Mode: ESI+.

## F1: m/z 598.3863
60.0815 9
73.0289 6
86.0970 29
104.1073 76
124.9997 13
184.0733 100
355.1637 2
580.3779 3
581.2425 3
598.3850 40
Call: Lipid: LPC 24:5 (C32H56NO7P, [M+H]+). Retention time: 246 s.
Peaks:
  60.0815: C3H10N+
  73.0289: C3H5O2+
  86.0970: C5H12N+
  104.1073: C5H14NO+
  124.9997: C2H6O4P+
  184.0733: C5H15NO4P+
  598.3850: C32H57NO7P+ precursor

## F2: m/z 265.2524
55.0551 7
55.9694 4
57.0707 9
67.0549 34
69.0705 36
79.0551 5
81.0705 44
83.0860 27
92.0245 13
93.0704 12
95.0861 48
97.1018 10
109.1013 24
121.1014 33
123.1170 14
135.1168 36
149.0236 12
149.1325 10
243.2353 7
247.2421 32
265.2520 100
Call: Ion formula C18H33O+; adduct and structure open. Likely class: Fatty Acyls. Retention time: 335 s.
Peaks:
  55.0551: C4H7+
  57.0707: C4H9+
  67.0549: C5H7+ (C13H26O lost)
  69.0705: C5H9+ (C13H24O lost)
  79.0551: C6H7+ (C12H26O lost)
  81.0705: C6H9+ (C12H24O lost)
  83.0860: C6H11+ (C12H22O lost)
  93.0704: C7H9+ (C11H24O lost)
  95.0861: C7H11+ (C11H22O lost)
  97.1018: C7H13+ (C11H20O lost)
  109.1013: C8H13+ (C10H20O lost)
  121.1014: C9H13+ (C9H20O lost)
  123.1170: C9H15+ (C9H18O lost)
  135.1168: C10H15+ (C8H18O lost)
  149.1325: C11H17+ (C7H16O lost)
  247.2421: C18H31+ (H2O lost)
  265.2520: C18H33O+ precursor

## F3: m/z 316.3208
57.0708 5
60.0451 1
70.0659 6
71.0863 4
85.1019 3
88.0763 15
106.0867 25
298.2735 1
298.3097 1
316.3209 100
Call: Ion formula C19H42NO2+; adduct and structure open. Retention time: 183 s.
Peaks:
  57.0708: C4H9+
  71.0863: C5H11+
  85.1019: C6H13+
  316.3209: C19H42NO2+ precursor

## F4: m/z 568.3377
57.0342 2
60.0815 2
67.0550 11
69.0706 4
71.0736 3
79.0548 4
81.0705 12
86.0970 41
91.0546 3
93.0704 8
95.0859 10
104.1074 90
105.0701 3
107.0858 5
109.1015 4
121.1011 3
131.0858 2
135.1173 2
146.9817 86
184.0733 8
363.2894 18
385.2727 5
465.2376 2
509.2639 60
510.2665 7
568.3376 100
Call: Lipid LPC 20:3 (C28H52NO7P, [M+Na]+); chains and positions are not fixed. Retention time: 207 s.
Peaks:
  67.0550: C5H7+
  69.0706: C5H9+
  79.0548: C6H7+
  81.0705: C6H9+
  86.0970: C5H12N+
  93.0704: C7H9+
  95.0859: C7H11+
  104.1074: C5H14NO+
  107.0858: C8H11+
  109.1015: C8H13+
  146.9817: C2H5NaO4P+
  363.2894: C21H40NaO3+
  509.2639: C25H43NaO7P+ (C3H9N lost)
  568.3376: C28H52NNaO7P+ precursor

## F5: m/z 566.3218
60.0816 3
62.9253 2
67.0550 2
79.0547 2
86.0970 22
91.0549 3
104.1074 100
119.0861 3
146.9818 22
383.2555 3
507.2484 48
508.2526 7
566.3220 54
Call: Ion formula C28H50NNaO7P+; adduct and structure open. Retention time: 188 s.
Peaks:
  86.0970: C5H12N+
  104.1074: C5H14NO+
  146.9818: C2H5NaO4P+
  507.2484: C25H41NaO7P+ (C3H9N lost)
  566.3220: C28H50NNaO7P+ precursor

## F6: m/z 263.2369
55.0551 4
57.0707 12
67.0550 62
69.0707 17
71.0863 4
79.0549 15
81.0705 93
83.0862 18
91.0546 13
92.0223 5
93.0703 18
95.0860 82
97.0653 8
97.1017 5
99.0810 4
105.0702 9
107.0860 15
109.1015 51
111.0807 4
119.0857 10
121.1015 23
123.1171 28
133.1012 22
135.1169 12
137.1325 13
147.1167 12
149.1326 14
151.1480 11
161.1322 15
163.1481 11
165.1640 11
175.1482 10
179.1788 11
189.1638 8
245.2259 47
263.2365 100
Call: Ion formula C18H31O+; adduct and structure open. Retention time: 277 s.
Peaks:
  55.0551: C4H7+
  57.0707: C4H9+
  67.0550: C5H7+ (C13H24O lost)
  69.0707: C5H9+ (C13H22O lost)
  71.0863: C5H11+ (C13H20O lost)
  79.0549: C6H7+ (C12H24O lost)
  81.0705: C6H9+ (C12H22O lost)
  83.0862: C6H11+ (C12H20O lost)
  91.0546: C7H7+ (C11H24O lost)
  93.0703: C7H9+ (C11H22O lost)
  95.0860: C7H11+ (C11H20O lost)
  97.0653: C6H9O+ (C12H22 lost)
  97.1017: C7H13+ (C11H18O lost)
  99.0810: C6H11O+ (C12H20 lost)
  105.0702: C8H9+ (C10H22O lost)
  107.0860: C8H11+ (C10H20O lost)
  109.1015: C8H13+ (C10H18O lost)
  111.0807: C7H11O+ (C11H20 lost)
  119.0857: C9H11+ (C9H20O lost)
  121.1015: C9H13+ (C9H18O lost)
  123.1171: C9H15+ (C9H16O lost)
  133.1012: C10H13+ (C8H18O lost)
  135.1169: C10H15+ (C8H16O lost)
  137.1325: C10H17+ (C8H14O lost)
  147.1167: C11H15+ (C7H16O lost)
  149.1326: C11H17+ (C7H14O lost)
  151.1480: C11H19+ (C7H12O lost)
  161.1322: C12H17+ (C6H14O lost)
  163.1481: C12H19+ (C6H12O lost)
  165.1640: C12H21+ (C6H10O lost)
  175.1482: C13H19+ (C5H12O lost)
  189.1638: C14H21+ (C4H10O lost)
  263.2365: C18H31O+ precursor

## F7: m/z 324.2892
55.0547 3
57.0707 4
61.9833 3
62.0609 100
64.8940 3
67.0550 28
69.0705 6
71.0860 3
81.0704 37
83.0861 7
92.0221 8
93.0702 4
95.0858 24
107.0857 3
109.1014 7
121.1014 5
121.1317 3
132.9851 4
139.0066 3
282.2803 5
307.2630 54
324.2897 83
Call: N-acylethanolamine; NAE 18:2; C20H37NO2; [M+H]+. Retention time: 221 s.
Peaks:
  57.0707: C4H9+
  62.0609: C2H8NO+
  67.0550: C5H7+
  69.0705: C5H9+
  81.0704: C6H9+
  83.0861: C6H11+
  95.0858: C7H11+
  109.1014: C8H13+
  121.1014: C9H13+
  282.2803: C18H36NO+ (C2H2O lost)
  324.2897: C20H38NO2+ precursor

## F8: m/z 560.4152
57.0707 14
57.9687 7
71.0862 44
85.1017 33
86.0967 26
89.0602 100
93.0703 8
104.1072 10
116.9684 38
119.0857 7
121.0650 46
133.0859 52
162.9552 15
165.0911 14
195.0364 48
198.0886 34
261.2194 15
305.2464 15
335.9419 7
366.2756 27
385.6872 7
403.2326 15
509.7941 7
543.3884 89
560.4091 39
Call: Ion formula C30H58NO8+; adduct and structure open. Retention time: 224 s.
Peaks:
  57.0707: C4H9+
  71.0862: C5H11+
  85.1017: C6H13+
  93.0703: C7H9+
  119.0857: C9H11+
  121.0650: C8H9O+
  165.0911: C10H13O2+
  198.0886: C10H14O4+•

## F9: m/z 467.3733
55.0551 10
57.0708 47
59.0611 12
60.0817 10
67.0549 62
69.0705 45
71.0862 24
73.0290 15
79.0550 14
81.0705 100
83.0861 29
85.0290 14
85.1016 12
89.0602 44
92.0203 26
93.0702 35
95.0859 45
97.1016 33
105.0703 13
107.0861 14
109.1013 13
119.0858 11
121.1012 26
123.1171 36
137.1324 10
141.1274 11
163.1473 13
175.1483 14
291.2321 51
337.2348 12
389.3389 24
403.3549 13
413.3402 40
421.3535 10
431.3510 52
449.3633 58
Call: Best ion formula, uncertain: C28H51O5+. Retention time: 315 s.
Peaks:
  55.0551: C4H7+
  57.0708: C4H9+
  67.0549: C5H7+
  69.0705: C5H9+
  71.0862: C5H11+
  73.0290: C3H5O2+
  79.0550: C6H7+
  81.0705: C6H9+
  83.0861: C6H11+
  85.0290: C4H5O2+
  85.1016: C6H13+
  93.0702: C7H9+
  95.0859: C7H11+
  97.1016: C7H13+
  105.0703: C8H9+
  107.0861: C8H11+
  109.1013: C8H13+
  119.0858: C9H11+
  121.1012: C9H13+
  123.1171: C9H15+
  137.1324: C10H17+
  141.1274: C9H17O+
  175.1483: C13H19+
  291.2321: C19H31O2+ (C9H20O3 lost)
  449.3633: C28H49O4+ (H2O lost)

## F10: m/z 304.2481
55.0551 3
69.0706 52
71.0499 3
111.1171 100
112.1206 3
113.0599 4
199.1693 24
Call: Ion formula C16H34NO4+; adduct and structure open. Retention time: 218 s.
Peaks:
  69.0706: C5H9+
  111.1171: C8H15+ (C8H19NO4 lost)
  113.0599: C6H9O2+ (C10H25NO2 lost)
  199.1693: C12H23O2+ (C4H11NO2 lost)

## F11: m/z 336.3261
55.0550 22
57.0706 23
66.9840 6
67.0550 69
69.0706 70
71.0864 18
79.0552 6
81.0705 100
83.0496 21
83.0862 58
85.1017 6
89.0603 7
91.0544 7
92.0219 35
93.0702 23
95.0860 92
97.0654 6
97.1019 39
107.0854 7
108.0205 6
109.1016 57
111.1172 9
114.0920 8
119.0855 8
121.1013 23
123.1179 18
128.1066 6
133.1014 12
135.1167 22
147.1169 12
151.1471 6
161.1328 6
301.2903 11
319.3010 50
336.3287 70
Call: Ion formula C22H42NO+; adduct and structure open. Retention time: 255 s.
Peaks:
  55.0550: C4H7+
  57.0706: C4H9+
  67.0550: C5H7+
  69.0706: C5H9+
  71.0864: C5H11+
  79.0552: C6H7+
  81.0705: C6H9+
  83.0496: C5H7O+
  83.0862: C6H11+
  85.1017: C6H13+
  91.0544: C7H7+
  93.0702: C7H9+
  95.0860: C7H11+
  97.0654: C6H9O+
  97.1019: C7H13+
  107.0854: C8H11+
  109.1016: C8H13+
  111.1172: C8H15+
  114.0920: C6H12NO+
  119.0855: C9H11+
  121.1013: C9H13+
  123.1179: C9H15+
  128.1066: C7H14NO+
  133.1014: C10H13+
  135.1167: C10H15+
  147.1169: C11H15+ (C11H27NO lost)
  161.1328: C12H17+ (C10H25NO lost)
  301.2903: C22H37+ (H2O + NH3 lost)
  319.3010: C22H39O+ (NH3 lost)
  336.3287: C22H42NO+ precursor

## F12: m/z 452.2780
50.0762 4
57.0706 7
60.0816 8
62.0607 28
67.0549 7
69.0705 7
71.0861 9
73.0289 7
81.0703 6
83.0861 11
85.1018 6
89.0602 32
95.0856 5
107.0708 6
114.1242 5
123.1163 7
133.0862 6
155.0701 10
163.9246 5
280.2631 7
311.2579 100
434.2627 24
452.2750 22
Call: Fragments are those of a lysophosphatidylethanolamine. Mass fits LPE 16:1, C21H42NO7P, as [M+H]+. Retention time: 194 s.
Peaks:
  57.0706: C4H9+
  62.0607: C2H8NO+
  67.0549: C5H7+
  69.0705: C5H9+
  71.0861: C5H11+
  73.0289: C3H5O2+
  81.0703: C6H9+
  83.0861: C6H11+
  85.1018: C6H13+
  89.0602: C4H9O2+
  95.0856: C7H11+
  107.0708: C4H11O3+
  123.1163: C9H15+
  133.0862: C6H13O3+
  155.0701: C8H11O3+
  452.2750: C21H43NO7P+ precursor

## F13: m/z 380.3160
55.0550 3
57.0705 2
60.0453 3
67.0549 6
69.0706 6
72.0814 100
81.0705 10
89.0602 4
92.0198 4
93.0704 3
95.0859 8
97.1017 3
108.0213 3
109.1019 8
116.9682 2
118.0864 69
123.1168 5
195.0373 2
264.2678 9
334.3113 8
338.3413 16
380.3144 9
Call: Ion C23H42NO3+, likely [M+H]+ of C23H41NO3; structure open. Retention time: 289 s.
Peaks:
  67.0549: C5H7+
  69.0706: C5H9+
  72.0814: C4H10N+
  81.0705: C6H9+
  95.0859: C7H11+
  109.1019: C8H13+
  118.0864: C5H12NO2+
  123.1168: C9H15+
  334.3113: C22H40NO+ (CH2O2 lost)
  380.3144: C23H42NO3+ precursor

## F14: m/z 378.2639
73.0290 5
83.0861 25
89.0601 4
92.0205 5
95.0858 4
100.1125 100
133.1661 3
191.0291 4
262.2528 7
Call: Ion formula C22H36NO4+; adduct and structure open. Retention time: 179 s.
Peaks:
  73.0290: C3H5O2+
  83.0861: C6H11+
  100.1125: C6H14N+

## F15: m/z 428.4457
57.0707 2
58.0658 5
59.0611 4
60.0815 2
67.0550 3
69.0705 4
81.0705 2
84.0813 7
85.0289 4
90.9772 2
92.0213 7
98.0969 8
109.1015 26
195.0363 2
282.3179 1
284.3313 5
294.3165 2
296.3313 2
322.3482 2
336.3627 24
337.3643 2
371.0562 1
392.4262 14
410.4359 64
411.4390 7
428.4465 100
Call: Ion C27H58NO2+, likely [M+H]+ of C27H57NO2; structure open. Retention time: 317 s.
Peaks:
  58.0658: C3H8N+
  69.0705: C5H9+
  84.0813: C5H10N+
  98.0969: C6H12N+
  109.1015: C8H13+
  284.3313: C19H42N+ (C8H16O2 lost)
  392.4262: C27H54N+ (2 H2O lost)
  410.4359: C27H56NO+ (H2O lost)
  428.4465: C27H58NO2+ precursor

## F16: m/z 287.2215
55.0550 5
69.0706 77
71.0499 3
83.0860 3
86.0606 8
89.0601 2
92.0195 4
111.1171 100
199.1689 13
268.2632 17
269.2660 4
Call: [M+H]+ of 2,2,4-Trimethyl-1,3-pentadienol diisobutyrate (C16H30O4); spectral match. CC(C)C(=O)OCC(C)(C)C(OC(=O)C(C)C)C(C)C. Retention time: 218 s.
Peaks:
  55.0550: C4H7+
  69.0706: C5H9+
  71.0499: C4H7O+
  111.1171: C8H15+ (C8H16O4 lost)

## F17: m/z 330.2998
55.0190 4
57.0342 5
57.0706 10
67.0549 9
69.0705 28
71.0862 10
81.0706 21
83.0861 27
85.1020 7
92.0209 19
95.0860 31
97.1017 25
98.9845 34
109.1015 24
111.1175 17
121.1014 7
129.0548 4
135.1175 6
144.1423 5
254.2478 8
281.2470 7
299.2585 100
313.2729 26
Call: Ion formula C19H40NO3+; adduct and structure open. Retention time: 282 s.
Peaks:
  57.0342: C3H5O+
  57.0706: C4H9+
  67.0549: C5H7+
  69.0705: C5H9+
  71.0862: C5H11+
  81.0706: C6H9+
  83.0861: C6H11+
  85.1020: C6H13+
  95.0860: C7H11+
  97.1017: C7H13+
  109.1015: C8H13+
  111.1175: C8H15+
  121.1014: C9H13+
  129.0548: C6H9O3+
  135.1175: C10H15+ (C9H25NO3 lost)
  254.2478: C16H32NO+ (C3H8O2 lost)
  299.2585: C18H35O3+ (CH5N lost)

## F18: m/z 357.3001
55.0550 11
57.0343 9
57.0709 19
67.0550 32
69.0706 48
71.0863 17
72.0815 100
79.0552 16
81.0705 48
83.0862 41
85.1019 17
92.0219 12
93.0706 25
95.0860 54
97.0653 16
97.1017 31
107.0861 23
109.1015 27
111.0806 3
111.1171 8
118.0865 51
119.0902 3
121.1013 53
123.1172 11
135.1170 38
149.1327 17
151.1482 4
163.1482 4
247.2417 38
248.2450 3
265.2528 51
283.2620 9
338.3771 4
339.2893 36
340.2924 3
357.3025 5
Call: [M+H]+ of MG 18:1, C21H40O4; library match, given at the level the spectrum supports. Retention time: 332 s.
Peaks:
  55.0550: C4H7+
  57.0343: C3H5O+
  57.0709: C4H9+
  67.0550: C5H7+
  69.0706: C5H9+
  71.0863: C5H11+
  79.0552: C6H7+
  81.0705: C6H9+
  83.0862: C6H11+
  85.1019: C6H13+
  93.0706: C7H9+
  95.0860: C7H11+
  97.0653: C6H9O+
  97.1017: C7H13+
  107.0861: C8H11+
  109.1015: C8H13+
  111.0806: C7H11O+
  111.1171: C8H15+
  121.1013: C9H13+
  123.1172: C9H15+
  135.1170: C10H15+
  149.1327: C11H17+
  151.1482: C11H19+
  163.1482: C12H19+ (C9H22O4 lost)
  265.2528: C18H33O+ (C3H8O3 lost)
  357.3025: C21H41O4+ precursor

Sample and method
Organism: Homo sapiens
Acquired on: Q-Exactive MS
Study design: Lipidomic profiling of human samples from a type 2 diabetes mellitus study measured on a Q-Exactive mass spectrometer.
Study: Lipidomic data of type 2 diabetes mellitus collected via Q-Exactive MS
Tags: metabolomics
